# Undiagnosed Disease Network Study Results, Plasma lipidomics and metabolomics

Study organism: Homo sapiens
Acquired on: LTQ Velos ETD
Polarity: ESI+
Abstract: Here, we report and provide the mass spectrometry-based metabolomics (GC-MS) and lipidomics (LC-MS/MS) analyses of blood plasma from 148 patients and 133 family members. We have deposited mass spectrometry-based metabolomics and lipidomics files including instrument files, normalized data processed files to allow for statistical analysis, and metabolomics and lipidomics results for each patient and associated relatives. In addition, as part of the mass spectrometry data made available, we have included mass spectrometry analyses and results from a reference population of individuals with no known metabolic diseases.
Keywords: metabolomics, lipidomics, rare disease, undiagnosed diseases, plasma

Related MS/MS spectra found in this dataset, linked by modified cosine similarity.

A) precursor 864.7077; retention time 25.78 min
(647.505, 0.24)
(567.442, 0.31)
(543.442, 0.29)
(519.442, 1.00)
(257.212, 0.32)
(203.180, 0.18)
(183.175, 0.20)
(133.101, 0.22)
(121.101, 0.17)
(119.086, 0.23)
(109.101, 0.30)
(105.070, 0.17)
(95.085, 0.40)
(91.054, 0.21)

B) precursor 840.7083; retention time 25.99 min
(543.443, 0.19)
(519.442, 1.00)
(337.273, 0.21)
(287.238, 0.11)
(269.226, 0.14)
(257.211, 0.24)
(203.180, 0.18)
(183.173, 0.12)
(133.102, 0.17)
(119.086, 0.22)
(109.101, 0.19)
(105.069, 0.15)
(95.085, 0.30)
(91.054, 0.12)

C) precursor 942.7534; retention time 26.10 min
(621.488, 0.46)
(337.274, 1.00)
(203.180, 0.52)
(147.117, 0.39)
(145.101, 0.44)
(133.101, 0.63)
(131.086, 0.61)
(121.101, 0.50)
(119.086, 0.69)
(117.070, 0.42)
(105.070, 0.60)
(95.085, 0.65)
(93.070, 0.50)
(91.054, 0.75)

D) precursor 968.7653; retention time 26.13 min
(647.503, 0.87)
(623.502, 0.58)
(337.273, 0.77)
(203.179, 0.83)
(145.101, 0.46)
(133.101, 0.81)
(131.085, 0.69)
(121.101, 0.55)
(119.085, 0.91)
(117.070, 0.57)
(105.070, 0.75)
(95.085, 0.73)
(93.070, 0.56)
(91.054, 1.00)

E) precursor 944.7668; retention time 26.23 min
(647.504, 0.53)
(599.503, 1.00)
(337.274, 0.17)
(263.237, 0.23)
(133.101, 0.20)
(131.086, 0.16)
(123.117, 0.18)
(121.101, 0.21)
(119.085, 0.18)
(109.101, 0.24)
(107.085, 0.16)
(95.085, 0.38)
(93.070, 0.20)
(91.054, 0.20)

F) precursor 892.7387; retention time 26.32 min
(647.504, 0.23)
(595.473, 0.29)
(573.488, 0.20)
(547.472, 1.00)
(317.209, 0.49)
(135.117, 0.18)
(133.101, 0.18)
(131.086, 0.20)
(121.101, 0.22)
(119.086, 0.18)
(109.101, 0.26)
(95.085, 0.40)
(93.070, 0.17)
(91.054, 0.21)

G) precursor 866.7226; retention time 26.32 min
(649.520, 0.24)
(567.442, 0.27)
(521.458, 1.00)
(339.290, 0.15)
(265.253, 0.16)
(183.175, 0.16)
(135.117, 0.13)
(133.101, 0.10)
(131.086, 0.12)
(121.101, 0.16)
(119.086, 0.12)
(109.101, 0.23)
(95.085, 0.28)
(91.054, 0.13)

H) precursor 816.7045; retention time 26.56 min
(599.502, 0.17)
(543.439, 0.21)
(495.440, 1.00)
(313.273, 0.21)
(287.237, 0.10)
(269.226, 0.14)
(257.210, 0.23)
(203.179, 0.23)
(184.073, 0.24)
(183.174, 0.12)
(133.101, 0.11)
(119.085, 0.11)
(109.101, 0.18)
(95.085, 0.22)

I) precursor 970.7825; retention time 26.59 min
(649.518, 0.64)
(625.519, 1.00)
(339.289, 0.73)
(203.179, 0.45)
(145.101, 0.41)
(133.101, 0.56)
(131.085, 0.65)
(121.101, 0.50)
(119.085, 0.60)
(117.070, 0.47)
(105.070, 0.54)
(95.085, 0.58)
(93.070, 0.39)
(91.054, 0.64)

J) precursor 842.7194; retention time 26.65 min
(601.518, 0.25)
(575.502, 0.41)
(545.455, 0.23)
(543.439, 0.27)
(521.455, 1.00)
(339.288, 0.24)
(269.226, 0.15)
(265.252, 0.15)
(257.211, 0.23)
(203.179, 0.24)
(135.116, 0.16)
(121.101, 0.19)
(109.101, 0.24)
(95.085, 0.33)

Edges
G = A +H2 (2.015)
G = J +C2 (24.003)
I = G +C8H8 (104.060)
E = A +C6H8 (80.059)
D = A +C8H8 (104.058)
C = A +C6H6 (78.046)
F = A +C2H4 (28.031)
A = B +C2 (23.999)
A = H +C4 (48.003)

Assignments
G: triacylglycerol; TG 52:7; C55H92O6; [M+NH4]+.
A: triacylglycerol; TG 52:8; C55H90O6; [M+NH4]+.
J: [M+NH4]+ of TG 50:5, C53H92O6 (rule-based lipid annotation).
I: Level 3: TG 60:11 | C63H100O6 | [M+NH4]+.
E: [M+NH4]+ of TG 58:10, C61H98O6 (rule-based lipid annotation).
D: Level 3: TG 60:12 | C63H98O6 | [M+NH4]+. Only the total of carbons and double bonds is known.
C: triacylglycerol; TG 58:11; C61H96O6; [M+NH4]+.
F: triacylglycerol; TG 54:8; C57H94O6; [M+NH4]+. Sum composition; the individual chains are not resolved.
B: C53H94NO6+; most likely C53H90O6 as [M+NH4]+. No structure assigned. Likely class: Glycerolipids.
H: triacylglycerol; TG 48:4; C51H90O6; [M+NH4]+.
